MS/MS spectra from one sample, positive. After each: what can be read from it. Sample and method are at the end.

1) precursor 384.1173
top (above 60% of base peak): 252.0745 [C9H10N5O4+ (*n1cnc2c(NC(CC(=O)O)C(=O)O)ncnc21)] / 384.1166 [precursor]
mid (5-25%): 136.0633 [C5H6N5+ protonated adenine] / 162.0787 [C7H8N5+] / 188.0585 [C8H6N5O+] / 192.0543 / 206.0705 / 234.0638 [C9H8N5O3+] / 253.0774
Call: Level 2: S-N6-succinyladenosine | C14H17N5O8 | [M+H]+ | O=C(O)CC(Nc1ncnc2c1ncn2C1OC(CO)C(O)C1O)C(=O)O. Retention 1.6 min.

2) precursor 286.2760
top (above 60% of base peak): 268.2657 [C17H34NO+ (loss of H2O)] / 286.2755 [precursor]
mid (5-25%): 269.2679
low (below 5%): 86.0607 / 100.0761 / 268.2184
Call: Ion C17H36NO2+, likely [M+H]+ of C17H35NO2; structure open. Retention 3.3 min.

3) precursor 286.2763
top (above 60% of base peak): 268.2656 [C17H34NO+ (loss of H2O)] / 286.2762 [precursor]
mid (5-25%): 269.2688
low (below 5%): 100.0762 / 267.1235 / 270.2758
Call: Ion C17H36NO2+, likely [M+H]+ of C17H35NO2; structure open. Retention 3.2 min.

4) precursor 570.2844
top (above 60% of base peak): 385.2756
mid (5-25%): 386.2795 / 570.2836 [precursor]
low (below 5%): 91.0521 / 93.0709 [C7H9+] / 95.0857 [C7H11+] / 117.0695 [C9H9+] / 119.0856 [C9H11+] / 131.0827 / 133.1033 / 260.0536 [C6H15NO8P+] / 385.1832 / 387.2809 / 398.2653
Call: Level 3: C28H44NO9P | [M+H]+ | LPS 22:6 or isomer. Double-bond position and branching are not determined. Retention 3.7 min.

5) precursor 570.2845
top (above 60% of base peak): 385.2774 [C25H37O3+]
mid (5-25%): 386.2791 / 570.2870 [precursor]
low (below 5%): 79.0528 / 95.0867 / 104.1083 / 105.0723 / 117.0695 / 119.0862 / 133.1010 / 173.0241 / 568.2463
Call: The ion is C28H45NO9P+. Likely class: Glycerophospholipids. Retention 3.7 min.

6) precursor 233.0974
top (above 60% of base peak): 233.0968 [precursor]
mid (5-25%): 130.0513 [C5H8NO3+] / 130.0693 [C6H12NS+] / 130.0860 [C6H12NO2+] / 148.0612 / 216.0717
low (below 5%): 76.0199 / 84.0446 [C4H6NO+] / 84.0808 [C5H10N+] / 85.0653 [C5H9O+] / 87.0272 [C4H7S+] / 102.0561 [C4H8NO2+] / 112.0399 [C5H6NO2+] / 112.9585 / 113.0412 / 115.0541 / 116.0159 / 129.0562 / 129.9836 / 131.0495 [C9H7O+] / 131.0734 / 132.0675 / 146.0619 / 150.9989 / 152.0074 / 162.0219 [C5H8NO3S+ (loss of C4H9N)] / 172.0133 / 186.1498 / 187.1088 / 190.9599 / 199.0684 / 208.9778 / 214.0163 / 214.1085 / 217.0728 / 218.0703
Call: Ion C9H17N2O3S+, likely [M+H]+ of C9H16N2O3S; structure open. Likely class: Carboxylic acids and derivatives. Retention 1.8 min.
Candidates for C9H16N2O3S [M+H]+, with the chance of each: 0.06 C=CCCSCC(N)C(=O)NCC(=O)O (in silico); 0.04 CC1(C)CSCC(C(=O)NCC(=O)O)N1 (in silico); 0.90 something else

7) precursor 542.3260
top (above 60% of base peak): 184.0747 [C5H15NO4P+] / 542.3261 [precursor]
mid (5-25%): 104.1071 [C5H14NO+] / 181.0293 / 507.5035 / 509.9976
low (below 5%): 79.8958 / 86.0928 / 87.0995 / 125.0031 / 192.9898 / 209.0791 / 239.2461 / 248.9749 / 258.0969 / 266.9765 / 282.9211 / 340.6501 / 370.1234 / 370.9300 / 386.4757 / 395.4807 / 425.2907 / 433.0139 / 441.0228 / 441.0702 / 451.4971 / 489.1432 / 493.0248 / 498.3642 / 498.4972 / 503.5413 / 513.5113 / 524.2893 / 524.3325 / 539.9745
Call: Level 3: LPC 20:5 | C28H48NO7P | [M+H]+. Retention 3.5 min.

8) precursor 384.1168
top (above 60% of base peak): 252.0746 [C9H10N5O4+ (*n1cnc2c(NC(CC(=O)O)C(=O)O)ncnc21)] / 384.1175 [precursor]
mid (5-25%): 136.0636 / 162.0789 [C7H8N5+] / 188.0586 [C8H6N5O+] / 192.0540 [C9H8N2O3+•] / 206.0692 [C8H8N5O2+] / 234.0646 / 253.0778
low (below 5%): 148.0640
Call: Level 2: S-N6-succinyladenosine | C14H17N5O8 | [M+H]+ | O=C(O)CC(Nc1ncnc2c1ncn2C1OC(CO)C(O)C1O)C(=O)O. Retention 1.6 min.

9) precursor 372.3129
top (above 60% of base peak): 372.3134 [precursor]
high (25-60%): 85.0291 [C4H5O2+]
low (below 5%): 81.0751 / 85.0818 / 86.0307 / 95.0875 / 113.1436 / 123.1176 / 144.1024 / 145.1054 / 148.9886 / 151.1507 / 159.0569 / 162.0934 / 171.1021 [C9H15O3+] / 198.2335 / 211.2113 / 241.1783 / 245.0964 / 246.9996 / 268.1511 / 284.2562 / 287.1236 / 293.0089 / 295.1336 / 304.9843 / 313.2348 / 316.9977 / 328.7346 / 330.2249 / 336.2461 / 337.1249 / 340.1335 / 352.1393 / 362.2085 / 370.2391
Call: The ion is C21H42NO4+. Likely class: Fatty Acyls. Retention 3.7 min.

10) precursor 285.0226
top (above 60% of base peak): 156.0128 [C6H6NO2S+] / 285.0226 [precursor]
mid (5-25%): 92.0505 [C6H6N+] / 108.0456 [C6H6NO+] / 157.0161
low (below 5%): 130.0185 / 158.0092
Call: Putatively Sulfachloropyridazine (C10H9ClN4O2S, [M+H]+): Nc1ccc(S(=O)(=O)Nc2ccc(Cl)nn2)cc1 Ambiguous: Sulfaclozine (Nc1ccc(S(=O)(=O)Nc2cncc(Cl)n2)cc1) fits too. Retention 2.1 min.

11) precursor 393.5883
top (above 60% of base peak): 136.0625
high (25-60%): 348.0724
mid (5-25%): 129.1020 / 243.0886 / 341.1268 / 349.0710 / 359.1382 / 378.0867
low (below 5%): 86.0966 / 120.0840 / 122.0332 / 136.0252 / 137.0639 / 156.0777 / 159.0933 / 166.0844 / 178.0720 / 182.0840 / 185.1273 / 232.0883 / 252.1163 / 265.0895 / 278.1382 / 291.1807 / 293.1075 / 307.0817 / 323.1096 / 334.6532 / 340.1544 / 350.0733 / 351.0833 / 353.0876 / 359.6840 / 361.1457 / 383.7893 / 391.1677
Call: Unknown. Retention 1.8 min.

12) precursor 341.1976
top (above 60% of base peak): 163.1129 [C11H15O+] / 267.1242 [C14H19O5+ (loss of C4H10O)] / 285.1356 [C14H21O6+ (loss of C4H8)]
high (25-60%): 107.0498 [C7H7O+] / 149.0619 / 323.1868 [C18H27O5+ (loss of H2O)]
mid (5-25%): 101.0605 [C5H9O2+] / 119.0719 [C5H11O3+] / 121.0635 / 147.0852 / 150.0670 / 159.0814 [C11H11O+] / 161.0818 [C7H13O4+] / 162.0901 / 164.1166 / 205.1250 / 267.0487 / 267.0815 / 268.1283 / 286.1360 / 324.1893 / 341.1995 [precursor]
low (below 5%): 83.0490 [C5H7O+] / 137.0663 / 137.0804 / 163.0812 / 220.1810 / 269.1405 [C14H21O5+ (loss of C4H8O)] / 283.1333 / 283.9852 / 287.1460 / 320.1257 / 324.1429 / 339.1104 / 339.2124 / 339.3146
Call: Ion C18H29O6+, likely [M+H]+ of C18H28O6; structure open. Retention 3.2 min.
Candidates for C18H28O6 [M+H]+, with the chance of each: 0.21 CC(C)(C)c1cc(CCC(=O)OCC(CO)(CO)CO)ccc1O (in silico); 0.79 something else

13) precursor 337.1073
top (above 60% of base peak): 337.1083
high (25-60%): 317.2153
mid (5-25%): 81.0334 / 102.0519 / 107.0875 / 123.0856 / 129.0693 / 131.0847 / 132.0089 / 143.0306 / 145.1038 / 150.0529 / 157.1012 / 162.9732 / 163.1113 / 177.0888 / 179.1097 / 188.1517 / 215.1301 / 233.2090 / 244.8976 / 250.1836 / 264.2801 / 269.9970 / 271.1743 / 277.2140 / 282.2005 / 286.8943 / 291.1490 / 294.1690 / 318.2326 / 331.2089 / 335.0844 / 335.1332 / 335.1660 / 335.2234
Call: Unassigned. Retention 3.1 min.

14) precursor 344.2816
top (above 60% of base peak): 344.2816 [precursor]
high (25-60%): 85.0287 [C4H5O2+]
mid (5-25%): 285.2081 [C16H29O4+ (loss of C3H9N)]
low (below 5%): 85.1026 [C6H13+] / 102.0564 [C4H8NO2+] / 109.1039 / 110.1031 / 126.0051 / 129.0752 / 136.0836 / 141.0692 / 144.1064 / 152.9530 / 162.1109 / 163.0285 / 163.0565 / 180.0982 / 180.1396 [C11H18NO+] / 183.1726 / 184.1839 / 201.1866 [C12H25O2+] / 211.9925 / 227.0343 / 239.0486 / 248.9594 / 256.2300 / 269.1791 / 284.2621 / 286.2122 / 290.2093 / 299.0940 / 312.2058 / 321.2011 / 326.1353 / 326.2522 / 342.2582
Call: The ion is C19H38NO4+. Likely class: Fatty Acyls. Retention 3.1 min.

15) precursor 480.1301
top (above 60% of base peak): 480.1291 [precursor]
high (25-60%): 305.0456 [C10H13N2O7S+]
mid (5-25%): 130.0504 [C5H8NO3+] / 156.0152 [C2H6NO7+] / 162.0222 [C5H8NO3S+] / 184.0082 [C7H6NO3S+] / 202.0179 [C7H8NO4S+] / 203.0514 / 212.0046 [C4H6NO9+] / 231.0467 / 259.0393 / 287.0367 / 308.0913 / 351.0863 [C12H19N2O8S+] / 405.0956 [C15H21N2O9S+ (loss of C2H5NO2)]
low (below 5%): 128.0189 [CH6NO6+] / 129.0664 [C5H9N2O2+] / 129.0999 / 132.9996 / 141.1041 [C7H13N2O+] / 145.0162 / 145.0646 [C10H9O+] / 146.0667 / 158.0303 [C2H8NO7+] / 170.0255 / 177.0360 [C8H7N3S+•] / 185.0108 / 185.0393 / 211.0765 / 233.0525 / 288.0431 / 348.0734 / 406.0968 / 477.9138 / 478.1985 / 478.2581
Call: Ion C17H26N3O11S+, likely [M+H]+ of C17H25N3O11S; structure open. Likely class: Carboxylic acids and derivatives. Retention 1.6 min.

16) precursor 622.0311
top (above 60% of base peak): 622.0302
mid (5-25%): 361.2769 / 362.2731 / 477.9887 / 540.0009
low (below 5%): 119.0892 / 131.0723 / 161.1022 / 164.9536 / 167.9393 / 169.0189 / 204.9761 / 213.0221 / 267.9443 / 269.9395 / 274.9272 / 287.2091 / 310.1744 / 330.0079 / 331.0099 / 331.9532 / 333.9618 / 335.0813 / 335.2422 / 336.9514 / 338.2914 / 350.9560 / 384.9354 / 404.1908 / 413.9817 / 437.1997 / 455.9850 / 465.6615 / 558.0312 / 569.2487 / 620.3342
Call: Unknown. Retention 3.6 min.

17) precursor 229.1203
top (above 60% of base peak): 170.0826 [C8H12NO3+ (loss of C2H5NO)] / 229.1209 [precursor]
mid (5-25%): 84.0454 [C4H6NO+] / 100.0753 [C5H10NO+] / 130.0499 [C5H8NO3+ (loss of C5H9NO)] / 142.0893 / 171.0811
low (below 5%): 86.0974 [C5H12N+] / 101.0715 / 125.0702 / 126.0549 / 131.9732 / 164.0708 / 179.9767 / 183.1141 / 198.0113 / 203.0495 / 204.9645 / 205.0748 / 210.1449 / 211.1007 / 212.0924 [C10H14NO4+ (loss of NH3)]
Call: The ion is C10H17N2O4+. Likely class: Carboxylic acids and derivatives. Retention 1.7 min.

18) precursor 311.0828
top (above 60% of base peak): 311.0827 [precursor]
mid (5-25%): 156.0126 [C6H6NO2S+] / 156.0776 [C6H10N3O2+]
low (below 5%): 80.0549 / 86.0983 / 92.0494 [C6H6N+] / 108.0449 [C6H6NO+] / 127.0534 / 141.0532 / 144.0616 / 154.0617 [C6H8N3O2+] / 155.0728 / 157.0130 / 157.0804 / 170.0576 [C6H8N3O3+] / 173.0606 / 206.0709 / 212.1484 / 218.0236 [C6H8N3O4S+ (loss of C6H7N)] / 230.0859 / 245.1061 [C12H13N4O2+ (loss of H2O2S)] / 309.1370 / 309.1701
Call: Neutral formula C12H14N4O4S ([M+H]+); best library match Sulfadimethoxine, SMILES COc1cc(NS(=O)(=O)c2ccc(N)cc2)nc(OC)n1. The spectrum does not separate it from Sulfadoxine (COc1ncnc(NS(=O)(=O)c2ccc(N)cc2)c1OC). Compound class: Benzenoids / Benzene and substituted derivatives. Retention 2.4 min.

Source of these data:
Species: Mus musculus
Acquired on: Bruker impact HD (Q-TOF)
Material: maternal brain
Time: embryonic day 17.5
Project: Maternal and fetal metabolites during MIA (mouse) Streptomycin/control E17.5
Repository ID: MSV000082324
